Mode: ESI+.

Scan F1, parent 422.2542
Top (70-100%): 313.180 [C20H25O3+ loss of C3H11NO3]
High (30-70%): 109.101 [C8H13+]	285.185 [C19H25O2+ loss of C4H11NO4]	345.207 [C21H29O4+ loss of C2H7NO2]
Mid (10-30%): 95.086 [C7H11+]	105.070 [C8H9+]	107.086 [C8H11+]	119.086 [C9H11+]	133.101 [C10H13+]	143.086 [C11H11+]	145.101	157.101 [C12H13+]	171.117 [C13H15+]	177.091 [C11H13O2+]	217.123 [C14H17O2+]	267.175	295.169 [C20H23O2+ loss of C3H13NO4]
Low (0-10%): 81.070 [C6H9+]	93.070 [C7H9+]	121.101 [C9H13+]	131.086	159.117 [C12H15+]	169.101 [C13H13+]	183.117 [C14H15+]	185.133 [C14H17+]	189.091 [C12H13O2+]	191.107 [C12H15O2+]	195.117 [C15H15+]	197.133 [C15H17+]	211.148 [C16H19+]	229.123 [C15H17O2+ loss of C8H19NO4]	239.179 [C18H23+ loss of C5H13NO6]	243.138 [C16H19O2+ loss of C7H17NO4]	249.164	257.154 [C17H21O2+ loss of C6H15NO4]	299.200 [C20H27O2+ loss of C3H9NO4]
Assignment: C23H36NO6+; most likely C23H32O6 as [M+NH4]+. No structure assigned. Class: Prenol lipids. RT 611 s.

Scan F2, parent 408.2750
Top (70-100%): 299.200 [C20H27O2+ loss of C3H11NO3]
High (30-70%): 243.138
Mid (10-30%): 81.070 [C6H9+]	91.054 [C7H7+]	95.086 [C7H11+]	105.070 [C8H9+]	109.101 [C8H13+]	119.086 [C9H11+]	131.086	133.101 [C10H13+]	145.101	157.101 [C12H13+]	177.091 [C11H13O2+]	191.107 [C12H15O2+]	197.133 [C15H17+]	231.138 [C15H19O2+ loss of C8H19NO3]	257.154	259.169 [C17H23O2+ loss of C6H15NO3]	359.222 [C22H31O4+ loss of CH7NO]
Low (0-10%): 93.070 [C7H9+]	107.086 [C8H11+]	121.101 [C9H13+]	143.086 [C11H11+]	147.117 [C11H15+]	149.096 [C10H13O+]	159.117 [C12H15+]	171.117 [C13H15+]	187.075 [C12H11O2+]	189.091 [C12H13O2+]	199.148 [C15H19+]	201.091 [C13H13O2+]	205.122 [C13H17O2+]	219.138 [C14H19O2+ loss of C9H19NO3]	225.128	281.190 [C20H25O+ loss of C3H13NO4]	317.211 [C20H29O3+ loss of C3H9NO2]
Assignment: C23H38NO5+; most likely C23H34O5 as [M+NH4]+. No structure assigned. RT 612 s.

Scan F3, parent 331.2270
Top (70-100%): 109.101 [C8H13+]	145.101	197.133 [C15H17+ loss of C6H14O3]	253.195 [C19H25+ loss of C2H6O3]	299.200 [C20H27O2+ loss of CH4O]	331.227 [C21H31O3+ (precursor)]
High (30-70%): 81.070 [C6H9+]	93.070 [C7H9+]	95.086 [C7H11+]	105.070 [C8H9+]	107.086 [C8H11+]	119.086 [C9H11+]	121.101 [C9H13+]	131.086	133.101 [C10H13+ loss of C11H18O3]	143.086 [C11H11+ loss of C10H20O3]	147.117 [C11H15+ loss of C10H16O3]	155.086 [C12H11+ loss of C9H20O3]	157.101 [C12H13+ loss of C9H18O3]	159.117 [C12H15+ loss of C9H16O3]	169.101 [C13H13+ loss of C8H18O3]	171.117 [C13H15+ loss of C8H16O3]	173.133 [C13H17+ loss of C8H14O3]	183.117 [C14H15+ loss of C7H16O3]	185.133 [C14H17+ loss of C7H14O3]	187.148 [C14H19+ loss of C7H12O3]	207.117	211.148 [C16H19+ loss of C5H12O3]	215.143 [C15H19O+ loss of C6H12O2]	225.128	243.138 [C16H19O2+ loss of C5H12O]	271.205 [C19H27O+ loss of C2H4O2]	281.189 [C20H25O+ loss of CH6O2]	299.164	313.179	313.216 [C21H29O2+ loss of H2O]
Assignment: The ion is C21H31O3+. RT 614 s.

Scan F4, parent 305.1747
Top (70-100%): 129.018 [C5H5O4+ loss of C13H20]	213.128 [C15H17O+ loss of C3H8O3]
High (30-70%): 105.070 [C8H9+]	109.101 [C8H13+ loss of C10H12O4]	119.086 [C9H11+ loss of C9H14O4]	131.086	143.086 [C11H11+ loss of C7H14O4]	145.101	157.101 [C12H13+ loss of C6H12O4]	185.133 [C14H17+ loss of C4H8O4]	195.117 [C15H15+ loss of C3H10O4]	199.148 [C15H19+ loss of C3H6O4]	209.133 [C16H17+ loss of C2H8O4]	227.143 [C16H19O+ loss of C2H6O3]	231.174 [C16H23O+ loss of C2H2O3]	255.138 [C17H19O2+ loss of CH6O2]	273.149 [C17H21O3+ loss of CH4O]	287.201
Mid (10-30%): 81.070 [C6H9+]	93.070 [C7H9+]	95.086 [C7H11+]	99.044 [C5H7O2+]	107.086 [C8H11+ loss of C10H14O4]	115.075 [C6H11O2+ loss of C12H14O2]	147.117 [C11H15+ loss of C7H10O4]	149.096 [C10H13O+ loss of C8H12O3]	159.117 [C12H15+ loss of C6H10O4]	171.117 [C13H15+ loss of C5H10O4]	185.081 [C9H13O4+ loss of C9H12]	213.162	217.159 [C15H21O+ loss of C3H4O3]	241.159 [C17H21O+ loss of CH2O2 + H2O]	245.154 [C16H21O2+ loss of C2H4O2]	269.226	273.184	287.164 [C18H23O3+ loss of H2O]
Assignment: Ion formula probably C18H25O4+. RT 614 s.

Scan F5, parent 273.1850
Top (70-100%): 145.101
High (30-70%): 129.018	199.148 [C15H19+ loss of C3H6O2]	241.159 [C17H21O+ loss of CH4O]	273.185 [C18H25O2+ (precursor)]
Mid (10-30%): 115.075 [C6H11O2+ loss of C12H14]	131.086	157.101 [C12H13+ loss of C6H12O2]	159.117 [C12H15+ loss of C6H10O2]	171.117 [C13H15+ loss of C5H10O2]	197.133 [C15H17+ loss of C3H8O2]	213.164 [C16H21+ loss of C2H4O2]	223.148 [C17H19+ loss of CH6O2]
Low (0-10%): 81.070 [C6H9+ loss of C12H16O2]	85.065 [C5H9O+ loss of C13H16O]	93.070 [C7H9+ loss of C11H16O2]	105.070 [C8H9+ loss of C10H16O2]	107.086 [C8H11+ loss of C10H14O2]	119.086 [C9H11+ loss of C9H14O2]	139.003	143.086 [C11H11+ loss of C7H14O2]	157.013	181.101	185.133 [C14H17+ loss of C4H8O2]	195.117 [C15H15+ loss of C3H10O2]	199.112 [C14H15O+ loss of C4H10O]	213.128 [C15H17O+ loss of C3H8O]
Assignment: The ion is C18H25O2+. RT 615 s.

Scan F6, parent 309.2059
Top (70-100%): 115.039 [C5H7O3+ loss of C13H22O]	193.122 [C12H17O2+ loss of C6H12O2]
High (30-70%): 137.060 [C8H9O2+ loss of C10H20O2]	165.055 [C9H9O3+ loss of C9H20O]	179.107 [C11H15O2+ loss of C7H14O2]	221.117 [C13H17O3+ loss of C5H12O]	281.211 [C17H29O3+ loss of CO]
Mid (10-30%): 83.086 [C6H11+]	119.086 [C9H11+ loss of C9H18O4]	123.044 [C7H7O2+ loss of C11H22O2]	133.101 [C10H13+ loss of C8H16O4]	147.117 [C11H15+ loss of C7H14O4]	151.112 [C10H15O+ loss of C8H14O3]	153.055 [C8H9O3+ loss of C10H20O]	175.112 [C12H15O+ loss of C6H14O3]	197.081 [C10H13O4+ loss of C8H16]	225.149 [C13H21O3+ loss of C5H8O]	249.185 [C16H25O2+ loss of C2H4O2]	253.143 [C14H21O4+ loss of C4H8]	277.180 [C17H25O3+ loss of CH4O]
Low (0-10%): 85.029 [C4H5O2+]	87.044 [C4H7O2+]	123.080 [C8H11O+ loss of C10H18O3]	137.096 [C9H13O+ loss of C9H16O3]	161.096 [C11H13O+ loss of C7H16O3]	165.127 [C11H17O+ loss of C7H12O3]	177.127 [C12H17O+ loss of C6H12O3]	183.065 [C9H11O4+ loss of C9H18]	203.107	207.138 [C13H19O2+ loss of C5H10O2]	211.133 [C12H19O3+ loss of C6H10O]	221.190 [C15H25O+ loss of C3H4O3]	239.128 [C13H19O4+ loss of C5H10]	309.206 [C18H29O4+ (precursor)]
Assignment: The ion is C18H29O4+. RT 616 s.

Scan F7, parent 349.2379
Top (70-100%): 109.101 [C8H13+]	299.200 [C20H27O2+ loss of CH6O2]
High (30-70%): 81.070 [C6H9+]	95.086 [C7H11+]	107.086 [C8H11+]	119.086 [C9H11+]	123.117 [C9H15+]	131.086	143.086 [C11H11+]	145.101	157.101 [C12H13+ loss of C9H20O4]	159.117 [C12H15+ loss of C9H18O4]	183.117 [C14H15+ loss of C7H18O4]	197.133	225.128	243.138	253.195 [C19H25+ loss of C2H8O4]	271.206 [C19H27O+ loss of C2H6O3]	281.190 [C20H25O+ loss of CH8O3]	317.211 [C20H29O3+ loss of CH4O]
Mid (10-30%): 93.070 [C7H9+]	105.070 [C8H9+]	121.101 [C9H13+]	133.101 [C10H13+]	147.117 [C11H15+]	161.096 [C11H13O+ loss of C10H20O3]	163.075 [C10H11O2+ loss of C11H22O2]	169.101 [C13H13+ loss of C8H20O4]	171.081 [C12H11O+ loss of C9H22O3]	171.117 [C13H15+ loss of C8H18O4]	173.133 [C13H17+ loss of C8H16O4]	215.143 [C15H19O+ loss of C6H14O3]	257.154	261.148 [C16H21O3+ loss of C5H12O]	331.227 [C21H31O3+ loss of H2O]	349.237 [C21H33O4+ (precursor)]
Assignment: The ion is C21H33O4+. RT 617 s.

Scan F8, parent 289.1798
Top (70-100%): 289.181 [C18H25O3+ (precursor)]
High (30-70%): 197.133 [C15H17+ loss of C3H8O3]	211.148 [C16H19+ loss of C2H6O3]	229.159 [C16H21O+ loss of C2H4O2]	257.154 [C17H21O2+ loss of CH4O]
Mid (10-30%): 107.086 [C8H11+ loss of C10H14O3]	119.086 [C9H11+ loss of C9H14O3]	145.101	157.101 [C12H13+ loss of C6H12O3]	159.117 [C12H15+ loss of C6H10O3]	161.096 [C11H13O+ loss of C7H12O2]	169.101 [C13H13+ loss of C5H12O3]	173.096 [C12H13O+ loss of C6H12O2]	187.148 [C14H19+ loss of C4H6O3]	213.128 [C15H17O+ loss of C3H8O2]	215.143 [C15H19O+ loss of C3H6O2]	239.143 [C17H19O+ loss of CH6O2]	271.170 [C18H23O2+ loss of H2O]
Low (0-10%): 81.070 [C6H9+]	85.065 [C5H9O+]	95.086 [C7H11+ loss of C11H14O3]	105.070 [C8H9+ loss of C10H16O3]	115.075 [C6H11O2+ loss of C12H14O]	131.086	133.101 [C10H13+ loss of C8H12O3]	143.086 [C11H11+ loss of C7H14O3]	147.081 [C10H11O+ loss of C8H14O2]	149.096 [C10H13O+ loss of C8H12O2]	155.086 [C12H11+ loss of C6H14O3]	171.117 [C13H15+ loss of C5H10O3]	183.117 [C14H15+ loss of C4H10O3]	185.133 [C14H17+ loss of C4H8O3]	187.112 [C13H15O+ loss of C5H10O2]	221.133 [C17H17+ loss of CH8O3]	229.124	261.185 [C17H25O2+ loss of CO]
Assignment: The ion is C18H25O3+. RT 618 s.

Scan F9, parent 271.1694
Top (70-100%): 197.132 [C15H17+ loss of C3H6O2]
High (30-70%): 211.148 [C16H19+ loss of C2H4O2]	239.143 [C17H19O+ loss of CH4O]
Mid (10-30%): 169.101 [C13H13+ loss of C5H10O2]	182.109 [C14H14+•]	271.169 [C18H23O2+ (precursor)]
Low (0-10%): 143.086 [C11H11+ loss of C7H12O2]	155.086 [C12H11+ loss of C6H12O2]	157.101 [C12H13+ loss of C6H10O2]	183.117 [C14H15+ loss of C4H8O2]	195.117 [C15H15+ loss of C3H8O2]	196.125	221.133 [C17H17+ loss of CH6O2]
Assignment: The ion is C18H23O2+. RT 619 s.

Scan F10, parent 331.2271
Top (70-100%): 241.159 [C17H21O+ loss of C4H10O2]
High (30-70%): 81.070 [C6H9+]	93.070 [C7H9+]	105.070 [C8H9+]	107.086 [C8H11+]	109.101 [C8H13+]	119.086 [C9H11+]	131.086	133.101 [C10H13+ loss of C11H18O3]	143.086 [C11H11+ loss of C10H20O3]	145.101	157.101 [C12H13+ loss of C9H18O3]	159.117 [C12H15+ loss of C9H16O3]	171.117 [C13H15+ loss of C8H16O3]	183.117 [C14H15+ loss of C7H16O3]	185.133 [C14H17+ loss of C7H14O3]	197.133 [C15H17+ loss of C6H14O3]	213.164 [C16H21+ loss of C5H10O3]	223.149	253.195 [C19H25+ loss of C2H6O3]	271.205 [C19H27O+ loss of C2H4O2]	299.200	331.227 [C21H31O3+ (precursor)]
Mid (10-30%): 95.086 [C7H11+]	121.101 [C9H13+]	147.117 [C11H15+ loss of C10H16O3]	155.086 [C12H11+ loss of C9H20O3]	169.101 [C13H13+ loss of C8H18O3]	173.096 [C12H13O+ loss of C9H18O2]	173.133 [C13H17+ loss of C8H14O3]	187.148 [C14H19+ loss of C7H12O3]	211.148 [C16H19+ loss of C5H12O3]	215.143 [C15H19O+ loss of C6H12O2]	225.128	281.189	313.216 [C21H29O2+ loss of H2O]
Assignment: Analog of Dehydroepiandrosterone (CC12CCC3C(CC=C4CC(O)CCC43C)C1CCC2=O); mass difference +42.0106, +C2H2O. (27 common, 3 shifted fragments) That gives C21H30O3 ([M+H]+). The link is tentative. May be an in-source fragment of F7. RT 620 s.

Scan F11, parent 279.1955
Top (70-100%): 247.169 [C16H23O2+ loss of CH4O]
Mid (10-30%): 145.101	159.117 [C12H15+ loss of C5H12O3]	191.107 [C12H15O2+ loss of C5H12O]	201.164 [C15H21+ loss of C2H6O3]
Low (0-10%): 205.123 [C13H17O2+ loss of C4H10O]	219.175 [C15H23O+ loss of C2H4O2]
Assignment: The ion is C17H27O3+. RT 620 s.

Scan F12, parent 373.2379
Top (70-100%): 253.195 [C19H25+ loss of C4H8O4]	281.190 [C20H25O+ loss of C3H8O3]
High (30-70%): 93.070 [C7H9+]	105.070 [C8H9+]	109.101 [C8H13+]	119.086 [C9H11+]	131.086	143.086 [C11H11+]	145.101	155.086 [C12H11+]	157.101 [C12H13+]	159.117 [C12H15+]	169.101 [C13H13+]	171.117 [C13H15+]	183.117 [C14H15+ loss of C9H18O4]	197.133 [C15H17+ loss of C8H16O4]	211.148 [C16H19+ loss of C7H14O4]	225.128 [C16H17O+ loss of C7H16O3]	313.215
Mid (10-30%): 81.070 [C6H9+]	95.049 [C6H7O+]	95.086 [C7H11+]	107.086 [C8H11+]	121.101 [C9H13+]	133.101 [C10H13+]	147.117 [C11H15+]	173.133 [C13H17+]	181.101 [C14H13+ loss of C9H20O4]	185.133 [C14H17+ loss of C9H16O4]	195.117 [C15H15+ loss of C8H18O4]	207.117	211.112 [C15H15O+ loss of C8H18O3]	213.128 [C15H17O+ loss of C8H16O3]	221.133	263.180 [C20H23+ loss of C3H10O4]	373.238 [C23H33O4+ (precursor)]
Assignment: The ion is C23H33O4+. RT 621 s.

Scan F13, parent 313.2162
Top (70-100%): 253.195 [C19H25+ loss of C2H4O2]	281.190 [C20H25O+ loss of CH4O]	313.217 [C21H29O2+ (precursor)]
High (30-70%): 157.101 [C12H13+ loss of C9H16O2]	159.117 [C12H15+ loss of C9H14O2]	183.117 [C14H15+ loss of C7H14O2]	197.133 [C15H17+ loss of C6H12O2]	211.148 [C16H19+ loss of C5H10O2]
Mid (10-30%): 81.070 [C6H9+]	93.070 [C7H9+]	95.086 [C7H11+]	105.070 [C8H9+]	107.086 [C8H11+]	109.101 [C8H13+]	119.086 [C9H11+ loss of C12H18O2]	121.101 [C9H13+ loss of C12H16O2]	129.070 [C10H9+ loss of C11H20O2]	131.086	133.101 [C10H13+ loss of C11H16O2]	143.086 [C11H11+ loss of C10H18O2]	145.101	147.117 [C11H15+ loss of C10H14O2]	155.086 [C12H11+ loss of C9H18O2]	169.101 [C13H13+ loss of C8H16O2]	171.117 [C13H15+ loss of C8H14O2]	173.133 [C13H17+ loss of C8H12O2]	175.076 [C11H11O2+ loss of C10H18]	185.133 [C14H17+ loss of C7H12O2]	195.117 [C15H15+ loss of C6H14O2]	199.148 [C15H19+ loss of C6H10O2]	207.117	213.164 [C16H21+ loss of C5H8O2]	225.128 [C16H17O+ loss of C5H12O]	239.143 [C17H19O+ loss of C4H10O]	239.180 [C18H23+ loss of C3H6O2]	263.179 [C20H23+ loss of CH6O2]
Assignment: The ion is C21H29O2+. RT 621 s.

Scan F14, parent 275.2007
Top (70-100%): 243.175 [C17H23O+ loss of CH4O]
High (30-70%): 105.070 [C8H9+ loss of C10H18O2]	115.075 [C6H11O2+ loss of C12H16]	119.086 [C9H11+ loss of C9H16O2]	147.117 [C11H15+ loss of C7H12O2]	201.164 [C15H21+ loss of C3H6O2]	225.164 [C17H21+ loss of CH6O2]	275.200 [C18H27O2+ (precursor)]
Mid (10-30%): 81.070 [C6H9+ loss of C12H18O2]	95.086 [C7H11+ loss of C11H16O2]	107.086 [C8H11+ loss of C10H16O2]	121.101 [C9H13+ loss of C9H14O2]	131.086	133.101 [C10H13+ loss of C8H14O2]	145.101	157.101 [C12H13+ loss of C6H14O2]	159.117 [C12H15+ loss of C6H12O2]	161.133 [C12H17+ loss of C6H10O2]	169.101	173.133 [C13H17+ loss of C5H10O2]	183.117	187.112 [C13H15O+ loss of C5H12O]	197.133 [C15H17+ loss of C3H10O2]	199.148 [C15H19+ loss of C3H8O2]	211.148 [C16H19+ loss of C2H8O2]	215.144 [C15H19O+ loss of C3H8O]	229.159 [C16H21O+ loss of C2H6O]	257.154
Low (0-10%): 85.065 [C5H9O+ loss of C13H18O]	93.070 [C7H9+ loss of C11H18O2]	109.101 [C8H13+ loss of C10H14O2]	149.096 [C10H13O+ loss of C8H14O]	171.117 [C13H15+ loss of C5H12O2]	187.148 [C14H19+ loss of C4H8O2]	201.128 [C14H17O+ loss of C4H10O]	217.159 [C15H21O+ loss of C3H6O]
Assignment: The ion is C18H27O2+. RT 622 s.

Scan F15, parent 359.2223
Top (70-100%): 109.101 [C8H13+]	243.138 [C16H19O2+ loss of C6H12O2]	299.200 [C20H27O2+ loss of C2H4O2]
High (30-70%): 93.070 [C7H9+]	105.070 [C8H9+]	107.086 [C8H11+]	143.086 [C11H11+]	145.101	157.101 [C12H13+]	161.096 [C11H13O+ loss of C11H18O3]	171.117 [C13H15+ loss of C9H16O4]	189.091 [C12H13O2+ loss of C10H18O2]	197.133 [C15H17+ loss of C7H14O4]	201.091 [C13H13O2+ loss of C9H18O2]	215.107 [C14H15O2+ loss of C8H16O2]	281.190 [C20H25O+ loss of C2H6O3]
Mid (10-30%): 81.070 [C6H9+]	95.086 [C7H11+]	119.086 [C9H11+]	131.086	135.080 [C9H11O+]	159.117 [C12H15+]	163.075 [C10H11O2+ loss of C12H20O2]	169.101 [C13H13+ loss of C9H18O4]	173.096 [C12H13O+ loss of C10H18O3]	185.133 [C14H17+ loss of C8H14O4]	199.148 [C15H19+ loss of C7H12O4]	203.107 [C13H15O2+ loss of C9H16O2]	211.148 [C16H19+ loss of C6H12O4]	215.143 [C15H19O+ loss of C7H12O3]	217.123 [C14H17O2+ loss of C8H14O2]	225.128 [C16H17O+ loss of C6H14O3]	231.138 [C15H19O2+ loss of C7H12O2]	253.195 [C19H25+ loss of C3H6O4]	257.154 [C17H21O2+ loss of C5H10O2]	317.211 [C20H29O3+ loss of C2H2O]
Assignment: The ion is C22H31O4+. RT 622 s.

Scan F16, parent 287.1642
Top (70-100%): 227.143 [C16H19O+ loss of C2H4O2]	287.164 [C18H23O3+ (precursor)]
High (30-70%): 105.070 [C8H9+ loss of C10H14O3]	131.086	143.086 [C11H11+ loss of C7H12O3]	145.101	157.101 [C12H13+ loss of C6H10O3]	185.133 [C14H17+ loss of C4H6O3]	195.117 [C15H15+ loss of C3H8O3]	199.148 [C15H19+ loss of C3H4O3]	209.133 [C16H17+ loss of C2H6O3]	213.128 [C15H17O+ loss of C3H6O2]	255.138 [C17H19O2+ loss of CH4O]	269.226
Mid (10-30%): 81.070 [C6H9+]	93.070 [C7H9+ loss of C11H14O3]	95.086 [C7H11+ loss of C11H12O3]	107.086 [C8H11+ loss of C10H12O3]	109.101 [C8H13+ loss of C10H10O3]	115.075 [C6H11O2+ loss of C12H12O]	119.086 [C9H11+ loss of C9H12O3]	133.101 [C10H13+ loss of C8H10O3]	135.081 [C9H11O+ loss of C9H12O2]	159.081 [C11H11O+ loss of C7H12O2]	159.117 [C12H15+ loss of C6H8O3]	171.081 [C12H11O+ loss of C6H12O2]	171.117 [C13H15+ loss of C5H8O3]	173.133 [C13H17+ loss of C5H6O3]	181.101 [C14H13+ loss of C4H10O3]	183.117 [C14H15+ loss of C4H8O3]	185.097 [C13H13O+ loss of C5H10O2]	213.163 [C16H21+ loss of C2H2O3]	237.128 [C17H17O+ loss of CH6O2]	241.195	259.169 [C17H23O2+ loss of CO]	269.154 [C18H21O2+ loss of H2O]
Assignment: The ion is C18H23O3+. RT 623 s.

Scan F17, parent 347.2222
Top (70-100%): 109.101 [C8H13+]	129.018 [C5H5O4+]
High (30-70%): 81.070 [C6H9+]	93.070 [C7H9+]	95.086 [C7H11+]	105.070 [C8H9+]	107.086 [C8H11+]	113.060 [C6H9O2+]	119.086 [C9H11+]	131.086	133.101 [C10H13+]	143.086 [C11H11+]	145.101	157.101 [C12H13+ loss of C9H18O4]	159.117 [C12H15+ loss of C9H16O4]	171.117 [C13H15+ loss of C8H16O4]	185.081 [C9H13O4+ loss of C12H18]	185.133 [C14H17+ loss of C7H14O4]	195.117	209.133	213.128 [C15H17O+ loss of C6H14O3]	227.144 [C16H19O+ loss of C5H12O3]	241.196 [C18H25+ loss of C3H6O4]	251.180 [C19H23+ loss of C2H8O4]	269.190 [C19H25O+ loss of C2H6O3]	287.165 [C18H23O3+ loss of C3H8O]	287.201 [C19H27O2+ loss of C2H4O2]	297.185 [C20H25O2+ loss of CH6O2]	315.195 [C20H27O3+ loss of CH4O]	329.211 [C21H29O3+ loss of H2O]	347.222 [C21H31O4+ (precursor)]
Mid (10-30%): 109.065 [C7H9O+]	114.063	121.101 [C9H13+]	169.101 [C13H13+ loss of C8H18O4]	183.117 [C14H15+ loss of C7H16O4]
Assignment: C21H31O4+; most likely C21H30O4 as [M+H]+. No structure assigned. RT 623 s.

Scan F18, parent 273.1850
Top (70-100%): 145.101	273.185 [C18H25O2+ (precursor)]
High (30-70%): 157.101 [C12H13+ loss of C6H12O2]	199.148 [C15H19+ loss of C3H6O2]	213.164 [C16H21+ loss of C2H4O2]	241.159 [C17H21O+ loss of CH4O]
Mid (10-30%): 81.070 [C6H9+ loss of C12H16O2]	105.070 [C8H9+ loss of C10H16O2]	115.075 [C6H11O2+ loss of C12H14]	119.086 [C9H11+ loss of C9H14O2]	131.086	143.086 [C11H11+ loss of C7H14O2]	159.117 [C12H15+ loss of C6H10O2]	171.117 [C13H15+ loss of C5H10O2]	197.133 [C15H17+ loss of C3H8O2]	199.112 [C14H15O+ loss of C4H10O]	213.129	223.149 [C17H19+ loss of CH6O2]
Low (0-10%): 85.065 [C5H9O+ loss of C13H16O]	93.070 [C7H9+ loss of C11H16O2]	95.086 [C7H11+ loss of C11H14O2]	107.086 [C8H11+ loss of C10H14O2]	117.070 [C9H9+ loss of C9H16O2]	121.101 [C9H13+ loss of C9H12O2]	133.101 [C10H13+ loss of C8H12O2]	181.101	185.096 [C13H13O+ loss of C5H12O]	185.133 [C14H17+ loss of C4H8O2]	195.117 [C15H15+ loss of C3H10O2]	217.159 [C15H21O+ loss of C3H4O]
Assignment: The ion is C18H25O2+. RT 625 s.

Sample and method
Source given for the study: environmental samples
Acquired on: Q Exactive
Material: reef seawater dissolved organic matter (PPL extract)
Setting: coral reef, Moorea
Extract: solid-phase extraction (PPL)
Study: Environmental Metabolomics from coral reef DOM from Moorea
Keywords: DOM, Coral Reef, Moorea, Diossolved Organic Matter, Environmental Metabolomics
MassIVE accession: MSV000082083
